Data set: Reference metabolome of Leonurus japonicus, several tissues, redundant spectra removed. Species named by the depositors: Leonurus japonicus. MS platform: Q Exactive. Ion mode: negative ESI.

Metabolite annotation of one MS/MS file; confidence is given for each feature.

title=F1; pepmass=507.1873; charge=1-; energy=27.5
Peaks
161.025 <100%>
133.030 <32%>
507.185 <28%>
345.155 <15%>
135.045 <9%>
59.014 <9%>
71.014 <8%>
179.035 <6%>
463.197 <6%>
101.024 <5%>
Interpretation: Ion C25H31O11-, likely [M-H]- of C25H32O11; structure open.
Peaks: m/z 59.014 C2H3O2-; m/z 71.014 C3H3O2-; m/z 101.024 C4H5O3-; m/z 133.030 C8H5O2-; m/z 135.045 C8H7O2-; m/z 161.025 C9H5O3-; m/z 179.035 C9H7O4-; m/z 345.155 C16H25O8- (C9H6O3 lost); m/z 463.197 C24H31O9- (CO2 lost); m/z 507.185 precursor

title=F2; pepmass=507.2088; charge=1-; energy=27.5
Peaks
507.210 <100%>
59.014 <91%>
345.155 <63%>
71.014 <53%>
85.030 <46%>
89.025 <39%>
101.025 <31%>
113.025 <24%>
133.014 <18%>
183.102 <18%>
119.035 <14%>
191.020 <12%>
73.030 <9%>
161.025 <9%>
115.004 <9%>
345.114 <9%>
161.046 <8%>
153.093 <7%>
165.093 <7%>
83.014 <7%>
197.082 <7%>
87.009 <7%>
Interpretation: Composition C22H35O13-; not identified further.
Peaks: m/z 59.014 C2H3O2-; m/z 71.014 C3H3O2-; m/z 73.030 C3H5O2-; m/z 83.014 C4H3O2-; m/z 85.030 C4H5O2-; m/z 87.009 C3H3O3-; m/z 89.025 C3H5O3-; m/z 101.025 C4H5O3-; m/z 113.025 C5H5O3-; m/z 115.004 C4H3O4-; m/z 119.035 C4H7O4-; m/z 133.014 C4H5O5-; m/z 153.093 C9H13O2-; m/z 161.025 C9H5O3-; m/z 161.046 C6H9O5-; m/z 165.093 C10H13O2-; m/z 183.102 C10H15O3-; m/z 191.020 C6H7O7-; m/z 197.082 C10H13O4-; m/z 345.155 C16H25O8- (C6H10O5 lost); m/z 507.210 precursor

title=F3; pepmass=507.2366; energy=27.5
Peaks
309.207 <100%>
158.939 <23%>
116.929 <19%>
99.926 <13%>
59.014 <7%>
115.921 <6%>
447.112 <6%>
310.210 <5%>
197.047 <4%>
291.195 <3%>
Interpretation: Unassigned.

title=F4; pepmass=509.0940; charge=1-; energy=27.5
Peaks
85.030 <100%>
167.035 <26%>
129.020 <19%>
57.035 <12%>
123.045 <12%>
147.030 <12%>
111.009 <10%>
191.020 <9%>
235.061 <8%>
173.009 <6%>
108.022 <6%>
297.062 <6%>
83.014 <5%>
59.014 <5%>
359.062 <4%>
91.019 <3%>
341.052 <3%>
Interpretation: Ion C22H21O14-, likely [M-H]- of C22H22O14; structure open.
Ranked candidates for C22H22O14 [M-H]-: COc1cc(C(=O)OC(C(=O)O)C(O)C(O)C(OC(=O)c2ccc(O)c(OC)c2)C(=O)O)ccc1O (in silico): 0.12; COc1cc(C(=O)OC(C(=O)O)C(O)C(OC(=O)c2ccc(O)c(OC)c2)C(O)C(=O)O)ccc1O (in silico): 0.07; something else: 0.81
Peaks: m/z 57.035 C3H5O-; m/z 59.014 C2H3O2-; m/z 83.014 C4H3O2-; m/z 85.030 C4H5O2-; m/z 111.009 C5H3O3-; m/z 123.045 C7H7O2-; m/z 129.020 C5H5O4-; m/z 147.030 C5H7O5-; m/z 167.035 C8H7O4-; m/z 173.009 C6H5O6-; m/z 191.020 C6H7O7-; m/z 235.061 C12H11O5-; m/z 297.062 C13H13O8-; m/z 359.062 C14H15O11- (C8H6O3 lost)

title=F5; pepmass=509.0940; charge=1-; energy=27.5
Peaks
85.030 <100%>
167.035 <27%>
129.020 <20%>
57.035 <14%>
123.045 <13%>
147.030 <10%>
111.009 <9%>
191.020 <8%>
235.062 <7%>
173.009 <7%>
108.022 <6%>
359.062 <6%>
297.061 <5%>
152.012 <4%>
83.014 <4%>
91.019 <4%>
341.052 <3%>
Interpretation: Ion C22H21O14-, likely [M-H]- of C22H22O14; structure open.
Ranked candidates for C22H22O14 [M-H]-: COc1cc(C(=O)OC(C(=O)O)C(O)C(O)C(OC(=O)c2ccc(O)c(OC)c2)C(=O)O)ccc1O (in silico): 0.12; COc1cc(C(=O)OC(C(=O)O)C(O)C(OC(=O)c2ccc(O)c(OC)c2)C(O)C(=O)O)ccc1O (in silico): 0.07; something else: 0.81
Peaks: m/z 57.035 C3H5O-; m/z 85.030 C4H5O2-; m/z 111.009 C5H3O3-; m/z 123.045 C7H7O2-; m/z 129.020 C5H5O4-; m/z 147.030 C5H7O5-; m/z 167.035 C8H7O4-; m/z 173.009 C6H5O6-; m/z 191.020 C6H7O7-; m/z 235.062 C12H11O5-; m/z 297.061 C13H13O8-; m/z 359.062 C14H15O11- (C8H6O3 lost)

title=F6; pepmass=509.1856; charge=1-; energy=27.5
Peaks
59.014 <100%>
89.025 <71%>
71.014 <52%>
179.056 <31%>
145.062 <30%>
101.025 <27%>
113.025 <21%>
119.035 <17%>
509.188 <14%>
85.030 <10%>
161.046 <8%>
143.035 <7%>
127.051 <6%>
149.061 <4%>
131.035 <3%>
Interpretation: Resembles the [M+HCOO]- spectrum of Kanokoside A (CC(C)CC(=O)OC1OC=C(COC2OC(CO)C(O)C(O)C2O)C2C3OC3C(O)(CO)C12, m/z 521.1876); the precursor differs by -C. Formula C20H32O12, [M+HCOO]-. The scaffold is a hypothesis.
Peaks: m/z 59.014 C2H3O2-; m/z 71.014 C3H3O2-; m/z 85.030 C4H5O2-; m/z 89.025 C3H5O3-; m/z 101.025 C4H5O3-; m/z 113.025 C5H5O3-; m/z 119.035 C4H7O4-; m/z 131.035 C5H7O4-; m/z 143.035 C6H7O4-; m/z 161.046 C6H9O5-; m/z 179.056 C6H11O6-; m/z 509.188 precursor

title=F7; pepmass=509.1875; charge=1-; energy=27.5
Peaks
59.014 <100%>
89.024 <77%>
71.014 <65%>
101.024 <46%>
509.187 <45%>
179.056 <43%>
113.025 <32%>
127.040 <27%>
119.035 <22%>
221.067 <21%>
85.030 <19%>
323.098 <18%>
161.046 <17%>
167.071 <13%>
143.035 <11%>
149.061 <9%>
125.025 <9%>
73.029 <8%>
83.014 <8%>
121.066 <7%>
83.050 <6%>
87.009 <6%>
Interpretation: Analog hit: Orcinol gentiobioside | Cc1cc(O)cc(OC2OC(COC3OC(CO)C(O)C(O)C3O)C(O)C(O)C2O)c1 | [M+HCOO]- | delta +16.0313 | +CH4. Likely C20H32O12, observed as [M+HCOO]-. The formula is firmer than the structure.
Peaks: m/z 59.014 C2H3O2-; m/z 71.014 C3H3O2-; m/z 73.029 C3H5O2-; m/z 83.014 C4H3O2-; m/z 85.030 C4H5O2-; m/z 87.009 C3H3O3-; m/z 89.024 C3H5O3-; m/z 101.024 C4H5O3-; m/z 113.025 C5H5O3-; m/z 119.035 C4H7O4-; m/z 125.025 C6H5O3-; m/z 127.040 C6H7O3-; m/z 143.035 C6H7O4-; m/z 161.046 C6H9O5-; m/z 179.056 C6H11O6-; m/z 221.067 C8H13O7-; m/z 323.098 C12H19O10- (C9H14O4 lost); m/z 509.187 precursor

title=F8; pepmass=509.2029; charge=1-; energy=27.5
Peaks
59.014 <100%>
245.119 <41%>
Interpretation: Composition C25H33O11-; not identified further.
Peaks: m/z 59.014 C2H3O2-; m/z 245.119 C15H17O3-

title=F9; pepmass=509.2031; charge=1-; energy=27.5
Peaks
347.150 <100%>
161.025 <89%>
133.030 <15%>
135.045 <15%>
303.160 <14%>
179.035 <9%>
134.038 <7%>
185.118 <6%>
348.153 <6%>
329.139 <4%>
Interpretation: Ion C25H33O11-, likely [M-H]- of C25H34O11; structure open.
Peaks: m/z 133.030 C8H5O2-; m/z 135.045 C8H7O2-; m/z 161.025 C9H5O3-; m/z 179.035 C9H7O4-; m/z 185.118 C10H17O3-; m/z 303.160 C18H23O4-; m/z 329.139 C19H21O5- (C6H12O6 lost); m/z 347.150 C19H23O6- (C6H10O5 lost)

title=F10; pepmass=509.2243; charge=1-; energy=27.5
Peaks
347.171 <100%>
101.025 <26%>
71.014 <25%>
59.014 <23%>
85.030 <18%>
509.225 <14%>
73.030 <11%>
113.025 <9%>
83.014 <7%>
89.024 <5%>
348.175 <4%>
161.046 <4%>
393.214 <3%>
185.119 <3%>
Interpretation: Composition C22H37O13-; not identified further.
Peaks: m/z 59.014 C2H3O2-; m/z 71.014 C3H3O2-; m/z 73.030 C3H5O2-; m/z 83.014 C4H3O2-; m/z 85.030 C4H5O2-; m/z 89.024 C3H5O3-; m/z 101.025 C4H5O3-; m/z 113.025 C5H5O3-; m/z 347.171 C16H27O8- (C6H10O5 lost); m/z 509.225 precursor

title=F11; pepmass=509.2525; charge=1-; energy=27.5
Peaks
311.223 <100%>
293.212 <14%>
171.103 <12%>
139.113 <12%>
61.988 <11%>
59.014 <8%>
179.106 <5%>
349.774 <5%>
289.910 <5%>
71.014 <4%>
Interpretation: Composition C24H42ClO9-; not identified further. Class: Fatty Acyls.
Peaks: m/z 59.014 C2H3O2-; m/z 71.014 C3H3O2-; m/z 139.113 C9H15O-; m/z 171.103 C9H15O3-; m/z 293.212 C18H29O3-; m/z 311.223 C18H31O4- (C6H11ClO5 lost)

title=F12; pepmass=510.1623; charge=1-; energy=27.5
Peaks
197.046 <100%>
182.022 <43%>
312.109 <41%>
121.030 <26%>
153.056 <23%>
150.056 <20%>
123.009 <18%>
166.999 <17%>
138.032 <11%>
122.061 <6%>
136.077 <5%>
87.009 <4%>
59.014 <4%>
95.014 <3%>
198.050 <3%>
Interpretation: Formula C23H29NO12 ([M-H]-), rings plus double bonds: 10. No structure assigned.
Peaks: m/z 121.030 C7H5O2-; m/z 122.061 C7H8NO-; m/z 136.077 C8H10NO-; m/z 138.032 C7H6O3-•; m/z 150.056 C8H8NO2-; m/z 153.056 C8H9O3-; m/z 182.022 C8H6O5-•; m/z 197.046 C9H9O5-; m/z 312.109 C14H18NO7- (C9H10O5 lost)
